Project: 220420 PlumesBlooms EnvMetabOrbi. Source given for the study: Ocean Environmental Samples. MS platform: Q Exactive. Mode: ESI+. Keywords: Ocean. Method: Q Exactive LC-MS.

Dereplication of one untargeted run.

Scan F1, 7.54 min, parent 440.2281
405.1913 (100.0) C22H29O7+ (loss of H2O + NH3)
391.1761 (94.2) C21H27O7+ (loss of CH7NO)
345.1704 (86.1) C20H25O5+ (loss of C2H9NO3)
373.1653 (81.8) C21H25O6+ (loss of CH9NO2)
391.1379 (79.6)
345.1325 (70.4) C19H21O6+ (loss of C3H13NO2)
313.1435 (68.9) C19H21O4+
327.1593 (66.6) C20H23O4+
363.1438 (60.4) C19H23O7+ (loss of C3H11NO)
150.0915 (58.5) C9H12NO+
Assignment: The ion is C22H34NO8+.

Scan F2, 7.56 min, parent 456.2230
407.1705 (100.0) C21H27O8+ (loss of CH7NO)
389.1595 (97.0) C21H25O7+ (loss of CH9NO2)
361.1649 (90.2) C20H25O6+ (loss of C2H9NO3)
329.1385 (80.9) C19H21O5+
421.1865 (69.1) C22H29O8+ (loss of H2O + NH3)
301.1434 (67.6)
343.1540 (60.3) C20H23O5+
347.1493 (58.6) C19H23O6+
407.1313 (54.2)
379.1754 (52.5) C20H27O7+ (loss of C2H7NO2)
Assignment: Ion C22H34NO9+, likely [M+NH4]+ of C22H30O9; structure open.

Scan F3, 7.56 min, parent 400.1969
351.1440 (100.0) C18H23O7+ (loss of CH7NO)
305.1385 (69.5) C17H21O5+ (loss of C2H9NO3)
333.1332 (60.3) C18H21O6+ (loss of CH9NO2)
291.1228 (54.6) C16H19O5+
245.1174 (52.5)
365.1593 (49.3) C19H25O7+ (loss of H2O + NH3)
273.1122 (47.6) C16H17O4+
323.1492 (46.0) C17H23O6+ (loss of C2H7NO2)
383.1702 (42.5) C19H27O8+ (loss of NH3)
319.1179 (41.0) C17H19O6+ (loss of C2H11NO2)
Assignment: Ion C19H30NO8+, likely [M+NH4]+ of C19H26O8; structure open.

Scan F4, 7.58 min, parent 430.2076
381.1545 (100.0) C19H25O8+ (loss of CH7NO)
303.1228 (78.8) C17H19O5+
363.1436 (73.1) C19H23O7+ (loss of CH9NO2)
335.1490 (71.3) C18H23O6+ (loss of C2H9NO3)
321.1335 (63.0) C17H21O6+
349.1282 (52.7) C18H21O7+ (loss of C2H11NO2)
275.1278 (51.7)
395.1693 (50.0) C20H27O8+ (loss of H2O + NH3)
353.1594 (47.6) C18H25O7+ (loss of C2H7NO2)
331.1177 (47.3) C18H19O6+ (loss of C2H13NO3)
Assignment: Ion C20H32NO9+, likely [M+NH4]+ of C20H28O9; structure open.

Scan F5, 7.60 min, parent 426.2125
377.1597 (100.0) C20H25O7+ (loss of CH7NO)
331.1541 (79.3) C19H23O5+ (loss of C2H9NO3)
391.1752 (68.6) C21H27O7+ (loss of H2O + NH3)
359.1487 (65.6) C20H23O6+ (loss of CH9NO2)
409.1889 (59.4)
299.1280 (46.2) C18H19O4+
271.1330 (44.6)
313.1432 (41.3) C19H21O4+
317.1381 (41.2) C18H21O5+
349.1646 (41.1) C19H25O6+ (loss of C2H7NO2)
Assignment: Ion C21H32NO8+, likely [M+NH4]+ of C21H28O8; structure open.

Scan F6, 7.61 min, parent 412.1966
145.0860 (100.0) C7H13O3+
363.1439 (83.7) C19H23O7+ (loss of CH7NO)
317.1382 (62.0) C18H21O5+ (loss of C2H9NO3)
377.1590 (57.2) C20H25O7+ (loss of H2O + NH3)
395.1699 (53.3) C20H27O8+ (loss of NH3)
345.1330 (48.7) C19H21O6+ (loss of CH9NO2)
335.1490 (42.9) C18H23O6+ (loss of C2H7NO2)
257.1174 (41.0)
303.1227 (40.9) C17H19O5+
285.1122 (38.8) C17H17O4+
Assignment: Ion C20H30NO8+, likely [M+NH4]+ of C20H26O8; structure open.

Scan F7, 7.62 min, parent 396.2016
379.1754 (100.0) C20H27O7+ (loss of NH3)
361.1645 (90.2) C20H25O6+ (loss of H2O + NH3)
347.1492 (80.1) C19H23O6+ (loss of CH7NO)
301.1436 (72.6) C18H21O4+ (loss of C2H9NO3)
329.1385 (62.8) C19H21O5+ (loss of CH9NO2)
319.1541 (56.3) C18H23O5+ (loss of C2H7NO2)
333.1697 (50.2) C19H25O5+ (loss of CH5NO2)
241.1230 (43.5)
361.2023 (41.4)
287.1279 (37.1) C17H19O4+
Assignment: Ion C20H30NO7+, likely [M+NH4]+ of C20H26O7; structure open.

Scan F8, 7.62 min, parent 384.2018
335.1491 (100.0) C18H23O6+ (loss of CH7NO)
349.1645 (93.9) C19H25O6+ (loss of H2O + NH3)
367.1755 (88.8) C19H27O7+ (loss of NH3)
289.1433 (78.5) C17H21O4+ (loss of C2H9NO3)
317.1384 (65.9) C18H21O5+ (loss of CH9NO2)
307.1541 (60.5) C17H23O5+ (loss of C2H7NO2)
275.1278 (56.2) C16H19O4+
321.1698 (52.0) C18H25O5+ (loss of CH5NO2)
229.1224 (50.7)
271.1330 (47.2) C17H19O3+
Assignment: Ion C19H30NO7+, likely [M+NH4]+ of C19H26O7; structure open.

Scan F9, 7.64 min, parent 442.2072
393.1544 (100.0) C20H25O8+ (loss of CH7NO)
347.1487 (70.4) C19H23O6+ (loss of C2H9NO3)
375.1435 (69.7) C20H23O7+ (loss of CH9NO2)
407.1695 (66.1) C21H27O8+ (loss of H2O + NH3)
315.1227 (56.8) C18H19O5+
287.1282 (56.1)
365.1597 (53.5) C19H25O7+ (loss of C2H7NO2)
333.1335 (52.7) C18H21O6+
361.1280 (45.2) C19H21O7+ (loss of C2H11NO2)
425.1801 (40.9) C21H29O9+ (loss of NH3)
Assignment: Ion C21H32NO9+, likely [M+NH4]+ of C21H28O9; structure open.

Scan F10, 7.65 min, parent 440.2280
405.1909 (100.0) C22H29O7+ (loss of H2O + NH3)
373.1653 (94.1) C21H25O6+ (loss of CH9NO2)
391.1761 (85.4) C21H27O7+ (loss of CH7NO)
345.1702 (84.3) C20H25O5+ (loss of C2H9NO3)
313.1435 (69.3) C19H21O4+
391.1375 (65.7)
229.1438 (63.8) C12H21O4+
327.1593 (63.1) C20H23O4+
423.2117 (57.1)
345.1329 (55.2) C19H21O6+ (loss of C3H13NO2)
Assignment: Ion C22H34NO8+, likely [M+NH4]+ of C22H30O8; structure open.

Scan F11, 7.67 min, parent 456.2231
407.1706 (100.0) C21H27O8+ (loss of CH7NO)
389.1597 (94.0) C21H25O7+ (loss of CH9NO2)
361.1650 (78.9) C20H25O6+ (loss of C2H9NO3)
421.1855 (73.3) C22H29O8+ (loss of H2O + NH3)
329.1386 (72.3) C19H21O5+
343.1543 (62.2) C20H23O5+
347.1493 (62.1) C19H23O6+
301.1435 (59.5)
379.1755 (53.3) C20H27O7+ (loss of C2H7NO2)
311.1276 (49.5) C19H19O4+
Assignment: Ion C22H34NO9+, likely [M+NH4]+ of C22H30O9; structure open.

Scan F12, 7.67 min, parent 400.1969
351.1439 (100.0) C18H23O7+ (loss of CH7NO)
305.1385 (69.2) C17H21O5+ (loss of C2H9NO3)
333.1331 (61.8) C18H21O6+ (loss of CH9NO2)
273.1122 (59.4) C16H17O4+
245.1177 (56.8)
291.1228 (50.5) C16H19O5+
365.1591 (50.1) C19H25O7+ (loss of H2O + NH3)
323.1490 (44.9) C17H23O6+ (loss of C2H7NO2)
319.1175 (41.6) C17H19O6+ (loss of C2H11NO2)
383.1694 (39.2) C19H27O8+ (loss of NH3)
Assignment: Ion C19H30NO8+, likely [M+NH4]+ of C19H26O8; structure open.

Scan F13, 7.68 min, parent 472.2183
423.1661 (100.0) C21H27O9+ (loss of CH7NO)
345.1333 (81.4) C19H21O6+
405.1504 (80.2)
377.1596 (71.5) C20H25O7+ (loss of C2H9NO3)
363.1440 (70.7) C19H23O7+
391.1382 (64.3) C20H23O8+ (loss of C2H11NO2)
303.1229 (59.8)
317.1389 (59.7)
285.1123 (57.0)
437.1782 (55.8)
Assignment: Ion C22H34NO10+, likely [M+NH4]+ of C22H30O10; structure open.

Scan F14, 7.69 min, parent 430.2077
381.1547 (100.0) C19H25O8+ (loss of CH7NO)
363.1440 (73.2) C19H23O7+ (loss of CH9NO2)
303.1230 (69.4) C17H19O5+
335.1491 (64.3) C18H23O6+ (loss of C2H9NO3)
321.1334 (60.5) C17H21O6+
349.1282 (54.4) C18H21O7+ (loss of C2H11NO2)
337.2009 (53.3) C19H29O5+ (loss of CH3NO4)
275.1280 (52.5)
395.1692 (48.5) C20H27O8+ (loss of H2O + NH3)
243.1019 (46.8)
Assignment: The ion is C20H32NO9+.

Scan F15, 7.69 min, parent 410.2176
375.1807 (100.0) C21H27O6+ (loss of H2O + NH3)
393.1917 (93.4) C21H29O7+ (loss of NH3)
361.1655 (91.7) C20H25O6+ (loss of CH7NO)
315.1595 (87.4) C19H23O4+ (loss of C2H9NO3)
343.1545 (82.0) C20H23O5+ (loss of CH9NO2)
361.1274 (59.1)
393.1525 (54.3)
333.1703 (52.1) C19H25O5+ (loss of C2H7NO2)
315.1229 (51.7) C18H19O5+ (loss of C3H13NO2)
297.1487 (51.5) C19H21O3+
Assignment: Ion C21H32NO7+, likely [M+NH4]+ of C21H28O7; structure open.

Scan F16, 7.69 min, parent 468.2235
419.1712 (100.0) C22H27O8+ (loss of CH7NO)
373.1647 (96.9) C21H25O6+ (loss of C2H9NO3)
401.1579 (85.8)
433.1803 (82.1)
341.1386 (68.6) C20H21O5+
313.1436 (68.0)
391.1784 (65.0)
451.1978 (61.7) C23H31O9+ (loss of NH3)
355.1543 (53.2) C21H23O5+
295.1326 (48.8)
Assignment: The ion is C23H34NO9+.

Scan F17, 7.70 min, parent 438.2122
389.1593 (100.0) C21H25O7+ (loss of CH7NO)
421.1858 (97.6) C22H29O8+ (loss of NH3)
403.1719 (91.1)
343.1542 (78.0) C20H23O5+ (loss of C2H9NO3)
371.1490 (76.2) C21H23O6+ (loss of CH9NO2)
375.1807 (57.9) C21H27O6+ (loss of CH5NO2)
361.1652 (55.4) C20H25O6+ (loss of C2H7NO2)
283.1330 (52.1)
315.1596 (46.3) C19H23O4+
311.1278 (44.9) C19H19O4+
Assignment: Ion C22H32NO8+, likely [M+NH4]+ of C22H28O8; structure open. Likely class: Prenol lipids.

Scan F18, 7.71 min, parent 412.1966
363.1437 (100.0) C19H23O7+ (loss of CH7NO)
317.1382 (70.8) C18H21O5+ (loss of C2H9NO3)
395.1694 (60.6) C20H27O8+ (loss of NH3)
377.1588 (55.1) C20H25O7+ (loss of H2O + NH3)
345.1329 (52.8) C19H21O6+ (loss of CH9NO2)
335.1489 (52.6) C18H23O6+ (loss of C2H7NO2)
303.1228 (52.2) C17H19O5+
285.1121 (49.0) C17H17O4+
257.1173 (45.5)
377.1971 (43.9)
Assignment: Ion C20H30NO8+, likely [M+NH4]+ of C20H26O8; structure open.

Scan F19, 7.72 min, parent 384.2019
335.1492 (100.0) C18H23O6+ (loss of CH7NO)
289.1435 (78.7) C17H21O4+ (loss of C2H9NO3)
349.1643 (75.3) C19H25O6+ (loss of H2O + NH3)
367.1753 (74.7) C19H27O7+ (loss of NH3)
317.1384 (66.9) C18H21O5+ (loss of CH9NO2)
307.1541 (61.1) C17H23O5+ (loss of C2H7NO2)
321.1699 (52.3) C18H25O5+ (loss of CH5NO2)
275.1278 (48.3) C16H19O4+
229.1224 (46.4)
335.1120 (45.2)
Assignment: Ion C19H30NO7+, likely [M+NH4]+ of C19H26O7; structure open.

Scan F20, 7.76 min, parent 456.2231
407.1707 (100.0) C21H27O8+ (loss of CH7NO)
389.1599 (83.6) C21H25O7+ (loss of CH9NO2)
361.1648 (74.3) C20H25O6+ (loss of C2H9NO3)
329.1384 (69.8) C19H21O5+
421.1854 (54.6) C22H29O8+ (loss of H2O + NH3)
347.1492 (48.6) C19H23O6+
283.1331 (46.3)
379.1760 (40.7) C20H27O7+ (loss of C2H7NO2)
375.1438 (40.5) C20H23O7+ (loss of C2H11NO2)
315.1230 (40.2)
Assignment: Ion C22H34NO9+, likely [M+NH4]+ of C22H30O9; structure open.

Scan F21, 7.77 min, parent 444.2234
395.1710 (100.0) C20H27O8+ (loss of CH7NO)
377.1597 (92.4) C20H25O7+ (loss of CH9NO2)
317.1385 (78.8) C18H21O5+
349.1649 (70.3) C19H25O6+ (loss of C2H9NO3)
363.1446 (66.6) C19H23O7+ (loss of C2H11NO2)
395.1318 (64.7)
335.1494 (63.7) C18H23O6+
303.1229 (59.9)
335.1122 (58.4)
409.1903 (51.6)
Assignment: Ion C21H34NO9+, likely [M+NH4]+ of C21H30O9; structure open.

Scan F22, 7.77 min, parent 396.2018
379.1753 (100.0) C20H27O7+ (loss of NH3)
347.1490 (91.2) C19H23O6+ (loss of CH7NO)
361.1643 (86.5) C20H25O6+ (loss of H2O + NH3)
301.1434 (82.0) C18H21O4+ (loss of C2H9NO3)
329.1383 (61.2) C19H21O5+ (loss of CH9NO2)
319.1541 (59.5) C18H23O5+ (loss of C2H7NO2)
333.1698 (56.1) C19H25O5+ (loss of CH5NO2)
361.2022 (47.7)
287.1281 (46.1) C17H19O4+
241.1230 (37.1)
Assignment: Ion C20H30NO7+, likely [M+NH4]+ of C20H26O7; structure open.

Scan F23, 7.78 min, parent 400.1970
351.1440 (100.0) C18H23O7+ (loss of CH7NO)
305.1385 (76.0) C17H21O5+ (loss of C2H9NO3)
245.1178 (65.5)
273.1122 (64.9) C16H17O4+
291.1227 (60.5) C16H19O5+
333.1331 (60.3) C18H21O6+ (loss of CH9NO2)
365.1588 (48.9) C19H25O7+ (loss of H2O + NH3)
231.1018 (45.8)
323.1491 (45.0) C17H23O6+ (loss of C2H7NO2)
319.1176 (42.7) C17H19O6+ (loss of C2H11NO2)
Assignment: Ion C19H30NO8+, likely [M+NH4]+ of C19H26O8; structure open.

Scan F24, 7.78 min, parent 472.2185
423.1656 (100.0) C21H27O9+ (loss of CH7NO)
377.1599 (73.4) C20H25O7+ (loss of C2H9NO3)
405.1506 (71.4)
345.1335 (69.7) C19H21O6+
363.1443 (69.3) C19H23O7+
317.1382 (57.2)
437.1769 (55.9)
391.1349 (53.5)
285.1122 (51.3)
257.1173 (51.0) C16H17O3+
Assignment: The ion is C22H34NO10+.

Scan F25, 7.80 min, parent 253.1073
211.0966 (100.0) C11H15O4+ (loss of C2H2O)
253.1073 (38.5) C13H17O5+ (precursor)
193.0861 (37.1) C11H13O3+ (loss of C2H4O2)
221.1172 (25.3)
149.0599 (19.0) C9H9O2+
99.0442 (15.6) C5H7O2+
193.1229 (12.3)
165.0912 (11.8) C10H13O2+ (loss of C3H4O3)
151.0755 (11.6) C9H11O2+
109.1013 (11.1) C8H13+
Assignment: The ion is C13H17O5+.

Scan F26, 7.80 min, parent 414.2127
365.1588 (100.0) C19H25O7+ (loss of CH7NO)
280.1355 (74.7)
347.1482 (71.9) C19H23O6+ (loss of CH9NO2)
279.1322 (71.1)
319.1536 (70.3) C18H23O5+ (loss of C2H9NO3)
379.1743 (66.7) C20H27O7+ (loss of H2O + NH3)
287.1271 (61.2) C17H19O4+
107.0492 (58.8) C7H7O+
305.1376 (51.8)
259.1324 (51.2)
Assignment: The ion is C20H32NO8+.

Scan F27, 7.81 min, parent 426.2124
101.0598 (100.0) C5H9O2+
377.1606 (34.5) C20H25O7+ (loss of CH7NO)
331.1547 (27.3) C19H23O5+ (loss of C2H9NO3)
391.1742 (26.0) C21H27O7+ (loss of H2O + NH3)
359.1498 (24.0) C20H23O6+ (loss of CH9NO2)
409.1875 (20.5)
299.1286 (20.1) C18H19O4+
271.1335 (16.5)
317.1389 (16.3) C18H21O5+
313.1442 (14.6) C19H21O4+
Assignment: Ion C21H32NO8+, likely [M+NH4]+ of C21H28O8; structure open.

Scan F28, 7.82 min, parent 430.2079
381.1548 (100.0) C19H25O8+ (loss of CH7NO)
363.1440 (67.0) C19H23O7+ (loss of CH9NO2)
335.1488 (64.7) C18H23O6+ (loss of C2H9NO3)
321.1334 (61.1) C17H21O6+
303.1230 (60.7) C17H19O5+
353.1598 (50.0) C18H25O7+ (loss of C2H7NO2)
275.1280 (46.9)
261.1123 (46.7)
349.1283 (45.1) C18H21O7+ (loss of C2H11NO2)
395.1678 (43.5)
Assignment: Ion C20H32NO9+, likely [M+NH4]+ of C20H28O9; structure open.

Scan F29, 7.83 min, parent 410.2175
375.1805 (100.0) C21H27O6+ (loss of H2O + NH3)
393.1914 (87.3) C21H29O7+ (loss of NH3)
361.1651 (85.5) C20H25O6+ (loss of CH7NO)
315.1592 (77.9) C19H23O4+ (loss of C2H9NO3)
343.1542 (63.6) C20H23O5+ (loss of CH9NO2)
361.1273 (58.7)
347.1859 (49.3) C20H27O5+ (loss of CH5NO2)
393.1518 (48.0)
297.1485 (46.5) C19H21O3+
333.1700 (42.6) C19H25O5+ (loss of C2H7NO2)
Assignment: Ion C21H32NO7+, likely [M+NH4]+ of C21H28O7; structure open.

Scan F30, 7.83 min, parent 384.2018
335.1484 (100.0) C18H23O6+ (loss of CH7NO)
349.1638 (72.6) C19H25O6+ (loss of H2O + NH3)
307.1536 (62.7) C17H23O5+ (loss of C2H7NO2)
289.1429 (60.7) C17H21O4+ (loss of C2H9NO3)
367.1746 (59.2) C19H27O7+ (loss of NH3)
89.0599 (57.1) C4H9O2+
321.1692 (48.7) C18H25O5+ (loss of CH5NO2)
317.1379 (47.7) C18H21O5+ (loss of CH9NO2)
275.1272 (40.2) C16H19O4+
349.2015 (36.0)
Assignment: Ion C19H30NO7+, likely [M+NH4]+ of C19H26O7; structure open.

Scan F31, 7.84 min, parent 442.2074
393.1544 (100.0) C20H25O8+ (loss of CH7NO)
347.1487 (73.2) C19H23O6+ (loss of C2H9NO3)
375.1435 (64.7) C20H23O7+ (loss of CH9NO2)
333.1333 (60.9) C18H21O6+
287.1280 (57.1)
315.1226 (56.9) C18H19O5+
407.1684 (53.7)
425.1797 (48.0) C21H29O9+ (loss of NH3)
361.1277 (47.3) C19H21O7+ (loss of C2H11NO2)
365.1597 (46.8) C19H25O7+ (loss of C2H7NO2)
Assignment: Ion C21H32NO9+, likely [M+NH4]+ of C21H28O9; structure open.

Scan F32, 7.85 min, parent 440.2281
391.1758 (100.0) C21H27O7+ (loss of CH7NO)
345.1701 (92.0) C20H25O5+ (loss of C2H9NO3)
405.1912 (91.6) C22H29O7+ (loss of H2O + NH3)
373.1653 (87.6) C21H25O6+ (loss of CH9NO2)
423.2096 (71.5)
313.1436 (67.8) C19H21O4+
391.1374 (65.3)
327.1592 (62.2) C20H23O4+
285.1487 (59.1)
331.1542 (56.7) C19H23O5+
Assignment: Ion C22H34NO8+, likely [M+NH4]+ of C22H30O8; structure open.

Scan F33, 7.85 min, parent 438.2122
389.1591 (100.0) C21H25O7+ (loss of CH7NO)
421.1846 (95.7)
403.1747 (79.6) C22H27O7+ (loss of H2O + NH3)
343.1540 (71.8) C20H23O5+ (loss of C2H9NO3)
371.1487 (64.4) C21H23O6+ (loss of CH9NO2)
361.1649 (51.2) C20H25O6+ (loss of C2H7NO2)
375.1802 (49.0) C21H27O6+ (loss of CH5NO2)
283.1330 (48.4)
311.1280 (43.9) C19H19O4+
325.1434 (41.1) C20H21O4+
Assignment: Ion C22H32NO8+, likely [M+NH4]+ of C22H28O8; structure open.

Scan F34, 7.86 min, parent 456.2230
407.1704 (100.0) C21H27O8+ (loss of CH7NO)
389.1592 (77.2) C21H25O7+ (loss of CH9NO2)
329.1388 (60.9) C19H21O5+
361.1652 (58.8) C20H25O6+ (loss of C2H9NO3)
421.1850 (54.0) C22H29O8+ (loss of H2O + NH3)
379.1377 (51.3)
301.1437 (50.8)
231.1018 (47.3) C14H15O3+
343.1540 (46.7) C20H23O5+
301.1072 (44.8)
Assignment: Ion C22H34NO9+, likely [M+NH4]+ of C22H30O9; structure open.

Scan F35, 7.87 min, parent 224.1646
224.1647 (100.0) C13H22NO2+ (precursor)
206.1541 (61.5) C13H20NO+ (loss of H2O)
164.1071 (24.6) C10H14NO+ (loss of C3H8O)
178.1225 (3.8) C11H16NO+ (loss of C2H6O)
150.0914 (3.5) C9H12NO+ (loss of C4H10O)
152.1070 (3.2) C9H14NO+ (loss of C4H8O)
163.0993 (2.9)
136.0757 (2.0)
150.0268 (1.8)
192.1008 (1.5)
Assignment: The ion is C13H22NO2+.

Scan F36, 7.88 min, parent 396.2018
379.1751 (100.0) C20H27O7+ (loss of NH3)
276.1595 (97.3) C16H22NO3+
336.1809 (92.3) C18H26NO5+ (loss of C2H4O2)
347.1489 (91.9) C19H23O6+ (loss of CH7NO)
95.0856 (91.1) C7H11+
262.1439 (85.8) C15H20NO3+
361.1641 (75.0) C20H25O6+ (loss of H2O + NH3)
301.1433 (72.5) C18H21O4+ (loss of C2H9NO3)
145.1012 (71.9) C11H13+
201.0910 (66.0) C13H13O2+
Assignment: The ion is C20H30NO7+.

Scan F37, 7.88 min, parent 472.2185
423.1643 (100.0) C21H27O9+ (loss of CH7NO)
345.1333 (72.3) C19H21O6+
377.1595 (69.4) C20H25O7+ (loss of C2H9NO3)
405.1494 (65.9)
363.1439 (63.1) C19H23O7+
303.1228 (56.8)
285.1121 (53.7)
391.1361 (50.6)
317.1383 (49.9)
257.1175 (45.2) C16H17O3+
Assignment: Ion C22H34NO10+, likely [M+NH4]+ of C22H30O10; structure open.

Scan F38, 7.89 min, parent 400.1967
351.1440 (100.0) C18H23O7+ (loss of CH7NO)
305.1385 (62.3) C17H21O5+ (loss of C2H9NO3)
291.1227 (59.0) C16H19O5+
273.1122 (57.9) C16H17O4+
245.1176 (55.8)
333.1329 (50.2) C18H21O6+ (loss of CH9NO2)
323.1490 (47.3) C17H23O6+ (loss of C2H7NO2)
365.1590 (45.9) C19H25O7+ (loss of H2O + NH3)
231.1019 (40.1)
383.1685 (38.9)
Assignment: Ion C19H30NO8+, likely [M+NH4]+ of C19H26O8; structure open.
